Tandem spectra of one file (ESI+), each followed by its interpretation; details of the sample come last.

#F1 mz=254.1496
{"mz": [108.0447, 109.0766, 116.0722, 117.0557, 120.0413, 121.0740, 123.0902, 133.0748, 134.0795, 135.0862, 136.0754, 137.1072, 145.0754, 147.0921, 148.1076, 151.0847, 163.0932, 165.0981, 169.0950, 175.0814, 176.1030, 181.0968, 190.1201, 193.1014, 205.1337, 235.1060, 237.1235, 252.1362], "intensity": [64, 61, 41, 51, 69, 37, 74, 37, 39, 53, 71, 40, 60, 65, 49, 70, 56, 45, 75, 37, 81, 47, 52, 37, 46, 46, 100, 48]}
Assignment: The ion is C12H20N3O3+. This ion alone may not settle the call. Confidence 0.92. RT 0.9 min.
Assigned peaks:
237.1235: C12H17N2O3+ loss of NH3
181.0968: C9H13N2O2+ loss of C3H7NO
176.1030: C6H14N3O3+ loss of C6H6
148.1076: C5H14N3O2+ loss of C7H6O
147.0921: C9H11N2+ loss of C3H9NO3
145.0754: C9H9N2+ loss of C3H11NO3
137.1072: C8H13N2+ loss of C4H7NO3
136.0754: C8H10NO+ loss of C4H10N2O2
133.0748: C8H9N2+ loss of C4H11NO3
123.0902: C7H11N2+ loss of C5H9NO3
109.0766: C6H9N2+ loss of C6H11NO3
108.0447: C6H6NO+ loss of C6H14N2O2

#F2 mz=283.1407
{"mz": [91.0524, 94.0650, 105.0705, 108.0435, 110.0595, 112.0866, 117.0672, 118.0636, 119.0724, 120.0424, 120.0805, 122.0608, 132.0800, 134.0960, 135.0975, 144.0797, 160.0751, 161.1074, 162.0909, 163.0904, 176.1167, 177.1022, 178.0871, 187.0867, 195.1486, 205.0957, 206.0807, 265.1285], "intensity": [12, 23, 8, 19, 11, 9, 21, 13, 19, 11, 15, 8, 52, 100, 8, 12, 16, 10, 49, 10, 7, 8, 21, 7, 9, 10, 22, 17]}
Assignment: Ion C12H19N4O4+, likely [M+H]+ of C12H18N4O4; structure open. Confidence 0.92. RT 1.0 min.
Assigned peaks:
265.1285: C12H17N4O3+ loss of H2O
206.0807: C11H12NO3+ loss of CH7N3O
205.0957: C11H13N2O2+ loss of CH6N2O2
195.1486: C11H19N2O+ loss of CN2O3
187.0867: C11H11N2O+ loss of CH8N2O3
178.0871: C10H12NO2+ loss of C2H7N3O2
177.1022: C10H13N2O+ loss of C2H6N2O3
176.1167: C10H14N3+ loss of C2H5NO4
162.0909: C10H12NO+ loss of C2H7N3O3
161.1074: C10H13N2+ loss of C2H6N2O4
160.0751: C10H10NO+ loss of C2H9N3O3
144.0797: C10H10N+ loss of C2H9N3O4
134.0960: C9H12N+ loss of C3H7N3O4
132.0800: C9H10N+ loss of C3H9N3O4
122.0608: C7H8NO+ loss of C5H11N3O3
120.0805: C8H10N+ loss of C4H9N3O4
119.0724: C8H9N+•
112.0866: C5H10N3+ loss of C7H9NO4
110.0595: C6H8NO+ loss of C6H11N3O3
108.0435: C6H6NO+ loss of C6H13N3O3
105.0705: C8H9+ loss of C4H10N4O4
94.0650: C6H8N+ loss of C6H11N3O4

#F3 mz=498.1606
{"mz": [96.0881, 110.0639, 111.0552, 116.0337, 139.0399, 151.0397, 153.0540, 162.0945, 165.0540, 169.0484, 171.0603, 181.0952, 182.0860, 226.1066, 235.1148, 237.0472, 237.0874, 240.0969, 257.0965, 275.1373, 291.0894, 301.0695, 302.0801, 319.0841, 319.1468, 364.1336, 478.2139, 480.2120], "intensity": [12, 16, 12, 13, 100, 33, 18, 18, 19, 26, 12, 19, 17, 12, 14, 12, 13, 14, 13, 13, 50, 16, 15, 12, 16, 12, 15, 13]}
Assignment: Ion C22H28NO12+, likely [M+NH4]+ of C22H24O12; structure open. Confidence 0.92. RT 1.0 min.
Assigned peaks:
364.1336: C15H24O10+•
302.0801: C19H12NO3+ loss of C3H16O9
301.0695: C16H13O6+ loss of C6H15NO6
291.0894: C8H19O11+
257.0965: C19H13O+
240.0969: C12H16O5+•
226.1066: C11H16NO4+
169.0484: C8H9O4+
165.0540: C9H9O3+
153.0540: C8H9O3+
151.0397: C8H7O3+
139.0399: C7H7O3+

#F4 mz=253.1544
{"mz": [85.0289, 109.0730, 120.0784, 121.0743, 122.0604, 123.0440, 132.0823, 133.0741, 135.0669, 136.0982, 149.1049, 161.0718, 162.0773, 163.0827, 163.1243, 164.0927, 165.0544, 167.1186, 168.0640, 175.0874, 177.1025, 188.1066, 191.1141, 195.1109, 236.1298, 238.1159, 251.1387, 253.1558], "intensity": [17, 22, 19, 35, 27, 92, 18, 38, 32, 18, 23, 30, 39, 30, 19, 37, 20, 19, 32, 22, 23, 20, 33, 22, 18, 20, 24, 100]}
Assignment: Ion formula probably C13H21N2O3+. Confidence 0.63. RT 1.1 min.
Assigned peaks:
253.1558: C13H21N2O3+ precursor
195.1109: C10H15N2O2+ loss of C3H6O
188.1066: C12H14NO+ loss of CH7NO2
177.1025: C10H13N2O+ loss of C3H8O2
175.0874: C10H11N2O+ loss of C3H10O2
168.0640: C8H10NO3+ loss of C5H11N
167.1186: C9H15N2O+ loss of C4H6O2
165.0544: C9H9O3+ loss of C4H12N2
162.0773: C9H10N2O+•
136.0982: C8H12N2+•
135.0669: C8H9NO+•
123.0440: C7H7O2+ loss of C6H14N2O
122.0604: C7H8NO+ loss of C6H13NO2
85.0289: C4H5O2+ loss of C9H16N2O

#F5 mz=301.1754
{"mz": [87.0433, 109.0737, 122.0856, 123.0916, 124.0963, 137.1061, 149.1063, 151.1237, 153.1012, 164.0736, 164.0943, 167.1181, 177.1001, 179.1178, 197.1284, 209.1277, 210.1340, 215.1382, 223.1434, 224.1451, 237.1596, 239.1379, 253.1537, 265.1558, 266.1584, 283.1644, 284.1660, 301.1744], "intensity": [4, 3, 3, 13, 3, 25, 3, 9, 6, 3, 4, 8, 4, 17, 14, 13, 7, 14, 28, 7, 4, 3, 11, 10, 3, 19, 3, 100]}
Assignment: C14H25N2O5+ fits the precursor and fragments; [M+H]+ of C14H24N2O5. Structure not assigned. RT 1.2 min.
Assigned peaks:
301.1744: C14H25N2O5+ precursor
283.1644: C14H23N2O4+ loss of H2O
265.1558: C14H21N2O3+ loss of 2 H2O
253.1537: C13H21N2O3+ loss of CH4O2
239.1379: C12H19N2O3+ loss of C2H6O2
237.1596: C13H21N2O2+ loss of CH2O2 + H2O
223.1434: C12H19N2O2+ loss of C2H6O3
215.1382: C10H19N2O3+ loss of C4H6O2
210.1340: C8H20NO5+ loss of C6H5N
209.1277: C11H17N2O2+ loss of C3H8O3
197.1284: C10H17N2O2+ loss of C4H8O3
179.1178: C10H15N2O+ loss of C4H10O4
167.1181: C9H15N2O+ loss of C5H10O4
164.0943: C9H12N2O+•
153.1012: C8H13N2O+ loss of C6H12O4
151.1237: C9H15N2+ loss of C5H10O5
149.1063: C9H13N2+ loss of C5H12O5
137.1061: C8H13N2+ loss of C6H12O5
123.0916: C7H11N2+ loss of C7H14O5
87.0433: C4H7O2+

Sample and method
Sample origin: Solanum tuberosum
Mass spectrometer: maXis Impact
Material: potato tuber
Flesh color: Purple
Strain: Purple Majesty
Treatment: Chips
Method: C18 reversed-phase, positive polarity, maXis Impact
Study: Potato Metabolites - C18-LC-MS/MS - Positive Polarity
Keywords: Potato metabolites
Accession: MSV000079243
